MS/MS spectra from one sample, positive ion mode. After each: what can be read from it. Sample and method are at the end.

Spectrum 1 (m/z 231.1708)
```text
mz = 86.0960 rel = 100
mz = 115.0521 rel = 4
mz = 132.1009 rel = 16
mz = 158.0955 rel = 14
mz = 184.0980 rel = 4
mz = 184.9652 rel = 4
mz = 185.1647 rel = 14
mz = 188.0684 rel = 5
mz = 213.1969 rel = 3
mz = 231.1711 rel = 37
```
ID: C11H23N2O3+; most likely C11H22N2O3 as [M+H]+. No structure assigned. Likely class: Carboxylic acids and derivatives. RT 0.6 min.
Annotated peaks: 231.1711 = C11H23N2O3+ (precursor); 185.1647 = C10H21N2O+ loss of CH2O2; 132.1009 = C6H14NO2+ loss of C5H9NO; 86.0960 = C5H12N+ loss of C6H11NO3

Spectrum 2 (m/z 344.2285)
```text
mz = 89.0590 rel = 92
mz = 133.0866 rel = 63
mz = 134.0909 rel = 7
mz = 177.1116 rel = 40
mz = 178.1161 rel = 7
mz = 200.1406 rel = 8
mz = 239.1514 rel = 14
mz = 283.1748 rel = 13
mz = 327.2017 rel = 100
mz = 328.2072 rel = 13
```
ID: heptaethylene glycol, OCCOCCOCCOCCOCCOCCOCCO or a close isomer (C14H30O8, [M+NH4]+). Likely class: Organooxygen compounds. RT 0.6 min.
Annotated peaks: 327.2017 = C14H31O8+ loss of NH3; 283.1748 = C12H27O7+ loss of C2H7NO; 239.1514 = C13H21NO3+•; 177.1116 = C8H17O4+ loss of C6H17NO4; 133.0866 = C6H13O3+; 89.0590 = C4H9O2+
Possible structures for C14H30O8 [M+NH4]+ (probability): heptaethylene glycol, OCCOCCOCCOCCOCCOCCOCCO 46%; other 54%

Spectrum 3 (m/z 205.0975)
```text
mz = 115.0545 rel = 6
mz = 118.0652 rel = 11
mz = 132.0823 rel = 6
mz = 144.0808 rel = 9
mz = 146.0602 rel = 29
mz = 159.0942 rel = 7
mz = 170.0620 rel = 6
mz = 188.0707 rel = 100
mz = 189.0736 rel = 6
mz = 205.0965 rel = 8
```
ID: Putatively Tryptophan (C11H12N2O2, [M+H]+): NC(Cc1c[nH]c2ccccc12)C(=O)O Ambiguous: O=C(O)CNCc1c[nH]c2ccccc12 fits too. RT 0.6 min.
Annotated peaks: 205.0965 = C11H13N2O2+ (precursor); 188.0707 = C11H10NO2+ loss of NH3; 146.0602 = C9H8NO+ loss of C2H5NO; 144.0808 = C10H10N+ loss of CH3NO2; 118.0652 = C8H8N+ loss of C3H5NO2; 115.0545 = C9H7+ loss of C2H6N2O2

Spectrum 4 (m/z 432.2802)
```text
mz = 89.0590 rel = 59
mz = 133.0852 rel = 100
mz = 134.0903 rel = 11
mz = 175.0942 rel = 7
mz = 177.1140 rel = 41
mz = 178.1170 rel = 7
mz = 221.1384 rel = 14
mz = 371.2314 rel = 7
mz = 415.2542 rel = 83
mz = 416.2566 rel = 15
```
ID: Ion formula C18H42NO10+; adduct and structure open. Likely class: Organooxygen compounds. RT 0.8 min.
Annotated peaks: 415.2542 = C18H39O10+ loss of NH3; 221.1384 = C10H21O5+; 177.1140 = C11H15NO+•; 133.0852 = C6H13O3+; 89.0590 = C4H9O2+

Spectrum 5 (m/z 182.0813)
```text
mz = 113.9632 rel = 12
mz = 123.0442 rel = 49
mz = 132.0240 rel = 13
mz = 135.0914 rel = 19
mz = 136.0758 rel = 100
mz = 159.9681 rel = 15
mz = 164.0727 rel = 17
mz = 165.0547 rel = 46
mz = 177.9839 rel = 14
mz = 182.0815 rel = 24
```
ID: C9H12NO3+; most likely C9H11NO3 as [M+H]+. No structure assigned. RT 0.8 min.
Annotated peaks: 182.0815 = C9H12NO3+ (precursor); 165.0547 = C9H9O3+ loss of NH3; 136.0758 = C8H10NO+ loss of CH2O2; 123.0442 = C7H7O2+ loss of C2H5NO
Possible structures for C9H11NO3 [M+H]+ (probability): Tyrosine, NC(Cc1ccc(O)cc1)C(=O)O 36%; 2-[(2-hydroxyphenyl)methylamino]acetic acid, O=C(O)CNCc1ccccc1O 12%; o-Tyrosine, NC(Cc1ccccc1O)C(=O)O 8%; other 44%

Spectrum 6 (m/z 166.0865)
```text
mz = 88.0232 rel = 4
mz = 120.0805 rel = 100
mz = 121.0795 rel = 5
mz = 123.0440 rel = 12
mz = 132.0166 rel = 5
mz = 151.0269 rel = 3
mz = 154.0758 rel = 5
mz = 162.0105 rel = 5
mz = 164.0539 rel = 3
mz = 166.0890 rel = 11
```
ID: Ion formula C9H12NO2+; adduct and structure open. RT 0.9 min.
Annotated peaks: 123.0440 = C7H7O2+ loss of C2H5N; 120.0805 = C8H10N+ loss of CH2O2
Possible structures (probability): Cinnamic acid, O=C(O)C=Cc1ccccc1 as [M+NH4]+ 26%; Phenylalanine, NC(Cc1ccccc1)C(=O)O as [M+H]+ 10%; other 64%

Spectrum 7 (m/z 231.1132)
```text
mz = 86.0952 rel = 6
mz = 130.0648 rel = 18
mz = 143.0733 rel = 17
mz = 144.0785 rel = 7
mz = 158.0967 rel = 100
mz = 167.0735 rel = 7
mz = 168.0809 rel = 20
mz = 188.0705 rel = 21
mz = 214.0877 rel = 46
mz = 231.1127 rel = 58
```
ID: [M+H]+, C13H14N2O2, CC1NC(C(=O)O)Cc2c1[nH]c1ccccc21, Tetrahydroharman-3-carboxylic acid [level 2]. RT 1.1 min.
Annotated peaks: 231.1127 = C13H15N2O2+ (precursor); 188.0705 = C11H10NO2+ loss of C2H5N; 168.0809 = C12H10N+ loss of CH5NO2; 158.0967 = C11H12N+ loss of C2H3NO2; 143.0733 = C10H9N+•; 130.0648 = C9H8N+ indolylmethyl (quinolinium)

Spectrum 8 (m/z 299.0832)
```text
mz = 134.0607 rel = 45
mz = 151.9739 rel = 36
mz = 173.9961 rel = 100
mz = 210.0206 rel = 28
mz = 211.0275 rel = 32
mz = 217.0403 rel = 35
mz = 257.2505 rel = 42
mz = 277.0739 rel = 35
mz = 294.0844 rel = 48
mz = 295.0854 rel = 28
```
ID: No annotation. RT 1.4 min.

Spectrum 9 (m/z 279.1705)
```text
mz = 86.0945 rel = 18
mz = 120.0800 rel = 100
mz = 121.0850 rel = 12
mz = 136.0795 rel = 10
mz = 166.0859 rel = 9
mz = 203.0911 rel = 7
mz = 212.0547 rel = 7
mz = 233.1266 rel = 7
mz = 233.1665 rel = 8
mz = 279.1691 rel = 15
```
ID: C15H23N2O3+; most likely C15H22N2O3 as [M+H]+. No structure assigned. Likely class: Carboxylic acids and derivatives. RT 1.4 min.
Annotated peaks: 279.1691 = C15H23N2O3+ (precursor); 166.0859 = C9H12NO2+ loss of C6H11NO; 120.0800 = C8H10N+ loss of C7H13NO3
Possible structures for C15H22N2O3 [M+H]+ (probability): H-Phe-Leu-OH, CC(C)CC(NC(=O)C(N)Cc1ccccc1)C(=O)O 23%; Phenylalanylisoleucine, CCC(C)C(NC(=O)C(N)Cc1ccccc1)C(=O)O 4%; other 73%

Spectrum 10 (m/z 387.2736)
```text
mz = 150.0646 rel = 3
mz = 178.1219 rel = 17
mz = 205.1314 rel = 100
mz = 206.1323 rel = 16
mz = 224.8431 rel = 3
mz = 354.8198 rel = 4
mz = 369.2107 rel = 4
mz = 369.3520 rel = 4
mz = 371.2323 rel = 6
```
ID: Ion formula C20H36N4NaO2+; adduct and structure open. RT 1.8 min.
Annotated peaks: 205.1314 = C10H18N2NaO+ loss of C10H18N2O; 178.1219 = C11H16NO+

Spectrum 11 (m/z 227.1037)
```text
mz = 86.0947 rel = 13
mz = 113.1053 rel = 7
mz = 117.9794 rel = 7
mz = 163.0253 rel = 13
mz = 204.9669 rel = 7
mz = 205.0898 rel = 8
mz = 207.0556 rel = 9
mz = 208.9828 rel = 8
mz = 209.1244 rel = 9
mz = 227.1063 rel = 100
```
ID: No annotation. RT 2.0 min.

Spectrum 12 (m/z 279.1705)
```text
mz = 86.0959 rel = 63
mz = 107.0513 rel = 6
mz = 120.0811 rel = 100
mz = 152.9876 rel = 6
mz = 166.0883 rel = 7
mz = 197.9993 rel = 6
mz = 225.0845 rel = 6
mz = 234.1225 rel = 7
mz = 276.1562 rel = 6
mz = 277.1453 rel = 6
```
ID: C15H23N2O3+; most likely C15H22N2O3 as [M+H]+. No structure assigned. Likely class: Carboxylic acids and derivatives. RT 2.2 min.
Annotated peaks: 120.0811 = C8H10N+ loss of C7H13NO3; 86.0959 = C5H12N+ loss of C10H11NO3
Possible structures for C15H22N2O3 [M+H]+ (probability): H-Leu-Phe-OH, CC(C)CC(N)C(=O)NC(Cc1ccccc1)C(=O)O 14%; H-Ile-Phe, CCC(C)C(N)C(=O)NC(Cc1ccccc1)C(=O)O 3%; other 83%

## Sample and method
Species: Homo sapiens
Instrument: maXis
Study design: Fecal swab extracts from American Gut participants were profiled by untargeted LC-MS/MS. The design compares people who eat more than 30 types of plants per week with those who eat fewer than 10.
Extract: 90% ethanol-water
Material: feces (swab extract)
Project: AMG Veg 500 09222016
Tags: fecal, American Gut, plant eaters
Repository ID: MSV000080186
